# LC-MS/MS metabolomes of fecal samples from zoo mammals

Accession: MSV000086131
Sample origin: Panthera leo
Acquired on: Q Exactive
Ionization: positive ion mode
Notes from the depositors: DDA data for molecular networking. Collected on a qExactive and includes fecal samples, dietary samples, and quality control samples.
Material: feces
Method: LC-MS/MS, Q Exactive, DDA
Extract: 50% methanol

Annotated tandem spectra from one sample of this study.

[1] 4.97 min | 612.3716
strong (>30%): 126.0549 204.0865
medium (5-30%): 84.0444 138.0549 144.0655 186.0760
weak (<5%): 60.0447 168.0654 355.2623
The ion is C32H54NO10+. Likely class: Steroids and steroid derivatives.
Peak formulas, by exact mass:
m/z 84.0444 C4H6NO+
m/z 126.0549 C6H8NO2+
m/z 138.0549 C7H8NO2+
m/z 144.0655 C6H10NO3+
m/z 168.0654 C8H10NO3+
m/z 186.0760 C8H12NO4+
m/z 204.0865 C8H14NO5+

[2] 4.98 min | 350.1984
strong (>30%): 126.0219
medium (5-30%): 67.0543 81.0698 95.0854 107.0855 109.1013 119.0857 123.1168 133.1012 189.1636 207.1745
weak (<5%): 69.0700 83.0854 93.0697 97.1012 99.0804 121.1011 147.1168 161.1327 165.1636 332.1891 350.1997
C16H32NO5S+; most likely C16H31NO5S as [M+H]+. No structure assigned. Likely class: Fatty Acyls.
Peak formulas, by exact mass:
m/z 67.0543 C5H7+
m/z 81.0698 C6H9+
m/z 95.0854 C7H11+
m/z 107.0855 C8H11+
m/z 109.1013 C8H13+
m/z 119.0857 C9H11+
m/z 121.1011 C9H13+
m/z 123.1168 C9H15+
m/z 126.0219 C2H8NO3S+
m/z 133.1012 C10H13+
m/z 147.1168 C11H15+
m/z 189.1636 C14H21+
m/z 207.1745 C14H23O+
m/z 332.1891 C16H30NO4S+ (loss of H2O)
m/z 350.1997 precursor

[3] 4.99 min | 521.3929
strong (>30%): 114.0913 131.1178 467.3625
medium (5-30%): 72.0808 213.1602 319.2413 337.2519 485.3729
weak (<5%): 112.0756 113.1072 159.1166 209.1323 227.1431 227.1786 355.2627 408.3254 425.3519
C30H53N2O5+; most likely C30H52N2O5 as [M+H]+. No structure assigned. Likely class: Steroids and steroid derivatives.
Peak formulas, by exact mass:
m/z 72.0808 C4H10N+
m/z 114.0913 C6H12NO+
m/z 131.1178 C6H15N2O+
m/z 213.1602 C11H21N2O2+
m/z 408.3254 C28H42NO+
m/z 467.3625 C30H47N2O2+ (loss of 3 H2O)
m/z 485.3729 C30H49N2O3+ (loss of 2 H2O)

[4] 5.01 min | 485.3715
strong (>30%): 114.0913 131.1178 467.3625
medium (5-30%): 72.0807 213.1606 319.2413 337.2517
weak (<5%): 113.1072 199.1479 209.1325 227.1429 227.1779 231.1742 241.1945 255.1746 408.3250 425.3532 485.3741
C30H49N2O3+; most likely C30H52N2O5 as [M+H-2H2O]+. No structure assigned. Likely class: Steroids and steroid derivatives.
Peak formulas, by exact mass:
m/z 72.0807 C4H10N+
m/z 114.0913 C6H12NO+
m/z 131.1178 C6H15N2O+
m/z 209.1325 C16H17+
m/z 213.1606 C11H21N2O2+
m/z 227.1429 C16H19O+
m/z 337.2517 C24H33O+
m/z 467.3625 C30H47N2O2+ (loss of H2O)
m/z 485.3741 precursor
Candidates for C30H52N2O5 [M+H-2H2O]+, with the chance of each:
N-acetyl-putrescine-CA, CC(=O)NCCCCNC(=O)CCC(C)C1CCC2C3C(O)CC4CC(O)CCC4(C)C3CC(O)C12C (in silico) 0.16
CC(=O)NCCCCNC(=O)CCC(C)C1CCC2C3C(O)C(O)C4CC(O)CCC4(C)C3CCC12C (in silico) 0.03
other 0.81

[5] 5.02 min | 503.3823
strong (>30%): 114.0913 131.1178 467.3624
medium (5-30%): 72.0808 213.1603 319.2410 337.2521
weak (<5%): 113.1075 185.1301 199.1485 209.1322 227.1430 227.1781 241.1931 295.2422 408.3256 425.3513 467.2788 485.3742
The ion is C30H51N2O4+. Likely class: Steroids and steroid derivatives.
Peak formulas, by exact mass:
m/z 72.0808 C4H10N+
m/z 114.0913 C6H12NO+
m/z 131.1178 C6H15N2O+
m/z 209.1322 C16H17+
m/z 213.1603 C11H21N2O2+
m/z 227.1430 C16H19O+
m/z 408.3256 C28H42NO+ (loss of C2H9NO3)
m/z 467.3624 C30H47N2O2+ (loss of 2 H2O)

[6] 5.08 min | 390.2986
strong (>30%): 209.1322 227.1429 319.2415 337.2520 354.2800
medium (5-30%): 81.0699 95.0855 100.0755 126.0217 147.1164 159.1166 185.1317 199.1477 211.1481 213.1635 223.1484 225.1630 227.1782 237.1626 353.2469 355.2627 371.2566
Level 3: related to the [M+H-H2O]+ ion of glycocholic acid, CC(CCC(=O)NCC(=O)O)C1CCC2C3C(O)CC4CC(O)CCC4(C)C3CC(O)C12C, with -C2H2O2 (-58.0055 Da). Ion formula C24H40NO3+. The link is tentative.
Peak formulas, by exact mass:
m/z 81.0699 C6H9+
m/z 95.0855 C7H11+
m/z 100.0755 C5H10NO+
m/z 147.1164 C11H15+
m/z 159.1166 C12H15+
m/z 185.1317 C14H17+
m/z 199.1477 C15H19+
m/z 209.1322 C16H17+
m/z 211.1481 C16H19+
m/z 213.1635 C16H21+
m/z 319.2415 C24H31+ (loss of H9NO3)
m/z 337.2520 C24H33O+ (loss of 2 H2O + NH3)
m/z 354.2800 C24H36NO+ (loss of 2 H2O)
m/z 355.2627 C24H35O2+ (loss of H2O + NH3)

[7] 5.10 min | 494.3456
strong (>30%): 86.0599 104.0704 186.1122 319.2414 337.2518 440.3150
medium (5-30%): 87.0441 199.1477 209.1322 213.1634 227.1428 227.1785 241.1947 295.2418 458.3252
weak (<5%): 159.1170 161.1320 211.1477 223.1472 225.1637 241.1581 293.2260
C28H48NO6+; most likely C28H47NO6 as [M+H]+. No structure assigned. Likely class: Steroids and steroid derivatives.
Peak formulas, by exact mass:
m/z 86.0599 C4H8NO+
m/z 87.0441 C4H7O2+
m/z 104.0704 C4H10NO2+
m/z 159.1170 C12H15+
m/z 186.1122 C9H16NO3+
m/z 199.1477 C15H19+
m/z 209.1322 C16H17+
m/z 213.1634 C16H21+
m/z 227.1428 C16H19O+
m/z 227.1785 C17H23+
m/z 241.1947 C18H25+
m/z 440.3150 C28H42NO3+ (loss of 3 H2O)
m/z 458.3252 C28H44NO4+ (loss of 2 H2O)
Candidates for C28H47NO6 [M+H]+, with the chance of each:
CCOC(=O)CNC(=O)CCC(C)C1CCC2C3C(O)CC4CC(O)CCC4(C)C3CC(O)C12C 0.05
CC(CCC(=O)NCCCC(=O)O)C1CCC2C3C(O)CC4CC(O)CCC4(C)C3CC(O)C12C (in silico) 0.05
other 0.90

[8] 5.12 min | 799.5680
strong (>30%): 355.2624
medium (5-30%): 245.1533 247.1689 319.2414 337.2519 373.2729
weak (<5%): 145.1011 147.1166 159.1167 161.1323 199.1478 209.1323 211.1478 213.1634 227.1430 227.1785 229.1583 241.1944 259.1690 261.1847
The ion is C48H79O9+. This ion alone may not settle the call.
Peak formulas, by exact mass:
m/z 213.1634 C16H21+
m/z 245.1533 C16H21O2+
m/z 247.1689 C16H23O2+
m/z 319.2414 C24H31+
m/z 337.2519 C24H33O+
m/z 355.2624 C24H35O2+
m/z 373.2729 C24H37O3+

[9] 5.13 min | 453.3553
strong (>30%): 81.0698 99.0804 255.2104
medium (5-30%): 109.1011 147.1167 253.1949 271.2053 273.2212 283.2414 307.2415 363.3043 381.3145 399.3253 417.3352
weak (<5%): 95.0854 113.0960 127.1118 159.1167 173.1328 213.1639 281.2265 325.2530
C27H49O5+; most likely C27H48O5 as [M+H]+. No structure assigned. Likely class: Steroids and steroid derivatives.
Peak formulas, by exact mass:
m/z 81.0698 C6H9+
m/z 99.0804 C6H11O+
m/z 109.1011 C8H13+
m/z 127.1118 C8H15O+
m/z 147.1167 C11H15+
m/z 159.1167 C12H15+
m/z 363.3043 C27H39+ (loss of H10O5)
m/z 381.3145 C27H41O+ (loss of H8O4)
m/z 399.3253 C27H43O2+ (loss of 3 H2O)
m/z 417.3352 C27H45O3+ (loss of 2 H2O)

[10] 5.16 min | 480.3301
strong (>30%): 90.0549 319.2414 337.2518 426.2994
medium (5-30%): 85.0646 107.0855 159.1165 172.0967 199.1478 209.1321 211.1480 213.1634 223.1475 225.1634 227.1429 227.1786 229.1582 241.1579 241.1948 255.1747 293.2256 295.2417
Ala-CA, C27H45NO6, [M+H]+, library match (level 2). SMILES CC(NC(=O)CCC(C)C1CCC2C3C(O)CC4CC(O)CCC4(C)C3CC(O)C12C)C(=O)O.
Peak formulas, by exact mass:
m/z 85.0646 C5H9O+
m/z 90.0549 C3H8NO2+
m/z 107.0855 C8H11+
m/z 159.1165 C12H15+
m/z 172.0967 C8H14NO3+ from *C(C)CCC(=O)NC(C)C(=O)O
m/z 199.1478 C15H19+
m/z 209.1321 C16H17+
m/z 211.1480 C16H19+
m/z 213.1634 C16H21+
m/z 223.1475 C17H19+
m/z 225.1634 C17H21+
m/z 227.1429 C16H19O+
m/z 227.1786 C17H23+
m/z 229.1582 C16H21O+
m/z 241.1579 C17H21O+
m/z 241.1948 C18H25+
m/z 255.1747 C18H23O+
m/z 319.2414 C24H31+
m/z 337.2518 C24H33O+
m/z 426.2994 C27H40NO3+ (loss of 3 H2O)

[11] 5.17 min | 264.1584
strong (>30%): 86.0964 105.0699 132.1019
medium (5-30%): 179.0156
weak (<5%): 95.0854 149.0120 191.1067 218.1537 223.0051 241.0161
C15H22NO3+; most likely C15H21NO3 as [M+H]+. No structure assigned.
Peak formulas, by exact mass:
m/z 86.0964 C5H12N+
m/z 105.0699 C8H9+
m/z 132.1019 C6H14NO2+

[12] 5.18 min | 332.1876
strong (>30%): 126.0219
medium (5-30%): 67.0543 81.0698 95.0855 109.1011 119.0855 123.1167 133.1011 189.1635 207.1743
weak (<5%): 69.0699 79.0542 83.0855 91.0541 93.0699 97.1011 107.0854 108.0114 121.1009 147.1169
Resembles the [M+H]+ spectrum of FA 18:2 amide of taurine (m/z 388.2516); the precursor differs by -C4H8. Ion C16H30NO4S+, neutral C16H29NO4S. Suggests C4H8 fewer (shorter chain).
Peak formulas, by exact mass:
m/z 67.0543 C5H7+
m/z 69.0699 C5H9+
m/z 79.0542 C6H7+
m/z 81.0698 C6H9+
m/z 83.0855 C6H11+
m/z 91.0541 C7H7+
m/z 93.0699 C7H9+
m/z 95.0855 C7H11+
m/z 97.1011 C7H13+
m/z 107.0854 C8H11+
m/z 108.0114 C2H6NO2S+
m/z 109.1011 C8H13+
m/z 119.0855 C9H11+
m/z 121.1009 C9H13+
m/z 123.1167 C9H15+
m/z 126.0219 C2H8NO3S+
m/z 133.1011 C10H13+
m/z 147.1169 C11H15+
m/z 189.1635 C14H21+
m/z 207.1743 C14H23O+

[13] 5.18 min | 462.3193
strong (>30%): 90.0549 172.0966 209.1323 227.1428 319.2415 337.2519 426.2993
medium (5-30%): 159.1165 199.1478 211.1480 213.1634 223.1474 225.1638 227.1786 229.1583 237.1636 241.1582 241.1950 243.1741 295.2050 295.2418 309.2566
[M+H-H2O]+ of Ala-CA (C27H45NO6); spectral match. CC(NC(=O)CCC(C)C1CCC2C3C(O)CC4CC(O)CCC4(C)C3CC(O)C12C)C(=O)O Stereochemistry is not determined.
Peak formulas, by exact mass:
m/z 90.0549 C3H8NO2+
m/z 159.1165 C12H15+
m/z 172.0966 C8H14NO3+ from *C(C)CCC(=O)NC(C)C(=O)O
m/z 199.1478 C15H19+
m/z 209.1323 C16H17+
m/z 211.1480 C16H19+
m/z 213.1634 C16H21+
m/z 223.1474 C17H19+
m/z 225.1638 C17H21+
m/z 227.1428 C16H19O+
m/z 227.1786 C17H23+
m/z 229.1583 C16H21O+
m/z 237.1636 C18H21+
m/z 241.1582 C17H21O+
m/z 241.1950 C18H25+
m/z 295.2418 C22H31+
m/z 309.2566 C23H33+
m/z 319.2415 C24H31+
m/z 337.2519 C24H33O+
m/z 426.2993 C27H40NO3+ (loss of 2 H2O)

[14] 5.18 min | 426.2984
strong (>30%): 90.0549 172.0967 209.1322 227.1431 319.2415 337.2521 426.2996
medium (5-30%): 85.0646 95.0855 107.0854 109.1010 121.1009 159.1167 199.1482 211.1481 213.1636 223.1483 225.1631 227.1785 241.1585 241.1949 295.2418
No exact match. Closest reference: Ala-DCA, CC(NC(=O)CCC(C)C1CCC2C3CCC4CC(O)CCC4(C)C3CC(O)C12C)C(=O)O ([M+H-2H2O]+ 428.3159), shifted by -2.0157 (-H2). That gives C27H40NO3+. The formula is firmer than the structure. Possibly an in-source product of 10.
Peak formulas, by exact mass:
m/z 90.0549 C3H8NO2+
m/z 95.0855 C7H11+
m/z 107.0854 C8H11+
m/z 109.1010 C8H13+
m/z 121.1009 C9H13+
m/z 159.1167 C12H15+
m/z 172.0967 C8H14NO3+
m/z 199.1482 C15H19+
m/z 209.1322 C16H17+
m/z 211.1481 C16H19+
m/z 213.1636 C16H21+
m/z 223.1483 C17H19+
m/z 225.1631 C17H21+
m/z 227.1431 C16H19O+
m/z 227.1785 C17H23+
m/z 241.1585 C17H21O+
m/z 241.1949 C18H25+
m/z 295.2418 C22H31+
m/z 319.2415 C24H31+
m/z 337.2521 C24H33O+ (loss of C3H7NO2)
m/z 426.2996 precursor

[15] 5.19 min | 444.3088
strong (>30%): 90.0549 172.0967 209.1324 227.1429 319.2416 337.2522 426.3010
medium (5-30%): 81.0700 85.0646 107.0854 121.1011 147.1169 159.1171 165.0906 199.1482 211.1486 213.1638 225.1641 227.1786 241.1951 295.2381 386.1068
The ion is C27H42NO4+. Likely class: Steroids and steroid derivatives.
Peak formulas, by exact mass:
m/z 81.0700 C6H9+
m/z 85.0646 C5H9O+
m/z 90.0549 C3H8NO2+
m/z 107.0854 C8H11+
m/z 121.1011 C9H13+
m/z 147.1169 C11H15+
m/z 159.1171 C12H15+
m/z 165.0906 C10H13O2+
m/z 172.0967 C8H14NO3+
m/z 199.1482 C15H19+
m/z 209.1324 C16H17+
m/z 211.1486 C16H19+
m/z 213.1638 C16H21+
m/z 225.1641 C17H21+
m/z 227.1429 C16H19O+
m/z 227.1786 C17H23+
m/z 241.1951 C18H25+
m/z 319.2416 C24H31+
m/z 337.2522 C24H33O+
m/z 426.3010 C27H40NO3+ (loss of H2O)

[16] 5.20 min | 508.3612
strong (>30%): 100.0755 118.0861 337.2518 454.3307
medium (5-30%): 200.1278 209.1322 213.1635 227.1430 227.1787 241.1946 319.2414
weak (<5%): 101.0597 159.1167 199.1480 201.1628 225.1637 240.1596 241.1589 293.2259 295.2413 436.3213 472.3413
[M+H]+ of C29H49NO6: Val-CA, CC(C)C(NC(=O)CCC(C)C1CCC2C3C(O)CC4CC(O)CCC4(C)C3CC(O)C12C)C(=O)O, or an isomer much like it. Likely class: Steroids and steroid derivatives.
Peak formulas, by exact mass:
m/z 100.0755 C5H10NO+
m/z 101.0597 C5H9O2+
m/z 118.0861 C5H12NO2+
m/z 199.1480 C15H19+
m/z 200.1278 C10H18NO3+
m/z 209.1322 C16H17+
m/z 213.1635 C16H21+
m/z 227.1430 C16H19O+
m/z 227.1787 C17H23+
m/z 241.1946 C18H25+
m/z 454.3307 C29H44NO3+ (loss of 3 H2O)
m/z 472.3413 C29H46NO4+ (loss of 2 H2O)

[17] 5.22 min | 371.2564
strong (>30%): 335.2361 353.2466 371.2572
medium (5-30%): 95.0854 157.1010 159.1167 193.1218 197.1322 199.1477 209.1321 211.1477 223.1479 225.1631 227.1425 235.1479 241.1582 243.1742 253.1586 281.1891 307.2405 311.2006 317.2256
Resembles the [M+H-H2O]+ spectrum of Deoxycholic acid (CC(CCC(=O)O)C1CCC2C3CCC4CC(O)CCC4(C)C3CC(O)C12C, m/z 375.2894); the precursor differs by -H4. Ion formula C24H35O3+. Treat the relationship as a lead only.
Peak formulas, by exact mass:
m/z 95.0854 C7H11+
m/z 157.1010 C12H13+
m/z 159.1167 C12H15+
m/z 193.1218 C12H17O2+
m/z 197.1322 C15H17+
m/z 199.1477 C15H19+
m/z 211.1477 C16H19+
m/z 225.1631 C17H21+
m/z 243.1742 C17H23O+
m/z 253.1586 C18H21O+
m/z 317.2256 C24H29+ (loss of 3 H2O)
m/z 335.2361 C24H31O+ (loss of 2 H2O)
m/z 353.2466 C24H33O2+ (loss of H2O)
m/z 371.2572 precursor

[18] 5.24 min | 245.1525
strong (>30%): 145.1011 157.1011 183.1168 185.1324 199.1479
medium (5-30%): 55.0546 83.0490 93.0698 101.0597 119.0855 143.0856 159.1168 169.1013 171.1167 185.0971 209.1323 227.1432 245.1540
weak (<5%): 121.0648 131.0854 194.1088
The ion is C16H21O2+.
Peak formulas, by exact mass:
m/z 55.0546 C4H7+
m/z 83.0490 C5H7O+
m/z 93.0698 C7H9+
m/z 101.0597 C5H9O2+
m/z 119.0855 C9H11+
m/z 131.0854 C10H11+
m/z 143.0856 C11H11+
m/z 145.1011 C11H13+
m/z 157.1011 C12H13+ (loss of C4H8O2)
m/z 159.1168 C12H15+ (loss of C4H6O2)
m/z 169.1013 C13H13+ (loss of C3H8O2)
m/z 171.1167 C13H15+ (loss of C3H6O2)
m/z 183.1168 C14H15+ (loss of C2H6O2)
m/z 185.1324 C14H17+ (loss of C2H4O2)
m/z 199.1479 C15H19+ (loss of CH2O2)
m/z 209.1323 C16H17+ (loss of 2 H2O)
m/z 227.1432 C16H19O+ (loss of H2O)
m/z 245.1540 precursor

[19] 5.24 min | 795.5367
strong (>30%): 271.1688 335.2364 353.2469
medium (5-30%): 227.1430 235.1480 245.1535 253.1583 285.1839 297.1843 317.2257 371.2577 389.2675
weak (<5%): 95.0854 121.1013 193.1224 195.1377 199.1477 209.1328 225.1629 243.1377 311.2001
The ion is C48H75O9+. This ion alone may not settle the call.
Peak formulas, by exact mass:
m/z 209.1328 C16H17+
m/z 227.1430 C16H19O+
m/z 235.1480 C18H19+
m/z 245.1535 C16H21O2+
m/z 253.1583 C18H21O+
m/z 271.1688 C18H23O2+
m/z 285.1839 C19H25O2+
m/z 297.1843 C20H25O2+
m/z 311.2001 C21H27O2+
m/z 317.2257 C24H29+
m/z 335.2364 C24H31O+
m/z 353.2469 C24H33O2+
m/z 371.2577 C24H35O3+
m/z 389.2675 C24H37O4+

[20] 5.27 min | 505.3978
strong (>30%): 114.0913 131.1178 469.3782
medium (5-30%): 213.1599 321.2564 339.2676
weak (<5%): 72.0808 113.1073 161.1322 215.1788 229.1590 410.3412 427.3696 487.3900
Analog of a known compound (CC(CCC(=O)NCCCCCN)C1CCC2C3CCC4CC(O)CCC4(C)C3CC(O)C12C); mass difference +27.9949, +CO. That gives C30H52N2O4 ([M+H]+). The scaffold is a hypothesis.
Peak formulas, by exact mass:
m/z 114.0913 C6H12NO+
m/z 131.1178 C6H15N2O+
m/z 161.1322 C12H17+
m/z 213.1599 C11H21N2O2+
m/z 215.1788 C16H23+
m/z 229.1590 C16H21O+
m/z 469.3782 C30H49N2O2+ (loss of 2 H2O)
m/z 487.3900 C30H51N2O3+ (loss of H2O)

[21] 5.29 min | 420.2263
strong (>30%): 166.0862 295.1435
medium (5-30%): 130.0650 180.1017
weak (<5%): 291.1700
Tentative composition C25H30N3O3+.
Peak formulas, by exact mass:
m/z 130.0650 C9H8N+
m/z 166.0862 C9H12NO2+
m/z 180.1017 C10H14NO2+
m/z 295.1435 C18H19N2O2+

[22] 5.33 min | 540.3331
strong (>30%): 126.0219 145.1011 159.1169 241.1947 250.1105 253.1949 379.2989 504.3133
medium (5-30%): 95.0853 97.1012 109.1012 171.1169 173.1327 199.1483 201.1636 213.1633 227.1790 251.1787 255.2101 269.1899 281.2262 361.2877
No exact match. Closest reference: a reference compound, CC(CCC(=O)NCCS(=O)(=O)O)C1CCC2C3CCC4CC(=O)CCC4(C)C3CC(O)C12C ([M+H]+ 498.2884), shifted by +42.0470 (+C3H6). Likely C29H49NO6S, observed as [M+H]+. The formula is firmer than the structure.
Peak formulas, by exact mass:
m/z 95.0853 C7H11+
m/z 109.1012 C8H13+
m/z 126.0219 C2H8NO3S+
m/z 145.1011 C11H13+
m/z 159.1169 C12H15+
m/z 171.1169 C13H15+
m/z 173.1327 C13H17+
m/z 199.1483 C15H19+
m/z 201.1636 C15H21+
m/z 213.1633 C16H21+
m/z 227.1790 C17H23+
m/z 241.1947 C18H25+
m/z 250.1105 C10H20NO4S+
m/z 251.1787 C19H23+
m/z 253.1949 C19H25+
m/z 255.2101 C19H27+
m/z 269.1899 C19H25O+
m/z 281.2262 C21H29+
m/z 361.2877 C27H37+
m/z 379.2989 C27H39O+

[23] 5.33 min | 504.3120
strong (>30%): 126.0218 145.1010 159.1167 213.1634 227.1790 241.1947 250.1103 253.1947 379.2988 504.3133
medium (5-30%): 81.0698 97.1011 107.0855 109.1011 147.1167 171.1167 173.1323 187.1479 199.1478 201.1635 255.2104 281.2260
Tentative composition C29H46NO4S+. This ion alone may not settle the call. Co-elutes with 22, which gives this ion as a fragment: possibly formed in the source.
Peak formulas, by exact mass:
m/z 81.0698 C6H9+
m/z 97.1011 C7H13+
m/z 107.0855 C8H11+
m/z 109.1011 C8H13+
m/z 126.0218 C2H8NO3S+
m/z 145.1010 C11H13+
m/z 147.1167 C11H15+
m/z 159.1167 C12H15+
m/z 171.1167 C13H15+
m/z 173.1323 C13H17+
m/z 187.1479 C14H19+
m/z 199.1478 C15H19+
m/z 201.1635 C15H21+
m/z 213.1634 C16H21+
m/z 227.1790 C17H23+
m/z 241.1947 C18H25+
m/z 250.1103 C10H20NO4S+
m/z 253.1947 C19H25+
m/z 255.2104 C19H27+
m/z 281.2260 C21H29+
m/z 379.2988 C27H39O+
m/z 504.3133 precursor

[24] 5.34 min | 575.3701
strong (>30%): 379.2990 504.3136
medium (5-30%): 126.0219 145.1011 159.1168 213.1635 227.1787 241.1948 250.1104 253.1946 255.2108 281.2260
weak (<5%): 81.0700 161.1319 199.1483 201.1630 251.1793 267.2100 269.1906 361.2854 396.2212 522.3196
C29H55N2O7S+; most likely C29H51NO7S as [M+NH4]+. No structure assigned. Likely class: Steroids and steroid derivatives.
Peak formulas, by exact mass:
m/z 126.0219 C2H8NO3S+
m/z 145.1011 C11H13+
m/z 159.1168 C12H15+
m/z 199.1483 C15H19+
m/z 213.1635 C16H21+
m/z 227.1787 C17H23+
m/z 241.1948 C18H25+
m/z 250.1104 C10H20NO4S+
m/z 253.1946 C19H25+
m/z 255.2108 C19H27+
m/z 269.1906 C19H25O+
m/z 281.2260 C21H29+
m/z 361.2854 C22H37N2O2+
m/z 504.3136 C29H46NO4S+ (loss of H9NO3)
Candidates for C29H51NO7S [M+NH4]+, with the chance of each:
CC(CCCC(C)C1CCC2C3C(O)CC4CC(O)CCC4(C)C3CC(O)C12C)C(=O)NCCS(=O)(=O)O 0.48
CC(CCCC(C)C1CCC2C3C(O)CC4CC(O)CC(O)C4(C)C3CCC12C)C(=O)NCCS(=O)(=O)O 0.04
other 0.48

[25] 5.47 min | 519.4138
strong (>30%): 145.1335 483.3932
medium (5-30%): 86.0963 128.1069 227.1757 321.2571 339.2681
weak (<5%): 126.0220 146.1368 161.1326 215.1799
C31H55N2O4+; most likely C31H54N2O4 as [M+H]+. No structure assigned. Likely class: Steroids and steroid derivatives.
Peak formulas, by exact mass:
m/z 86.0963 C5H12N+
m/z 128.1069 C7H14NO+
m/z 145.1335 C7H17N2O+
m/z 227.1757 C12H23N2O2+
m/z 483.3932 C31H51N2O2+ (loss of 2 H2O)
Candidates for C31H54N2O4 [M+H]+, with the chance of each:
CC(=O)NCCCCCNC(=O)CCC(C)C1CCC2C3CCC4CC(O)CCC4(C)C3CC(O)C12C (in silico) 0.20
CC(=O)NCCCCCNC(=O)CCC(C)C1CCC2C3CC(O)C4CC(O)CCC4(C)C3CCC12C (in silico) 0.04
other 0.76
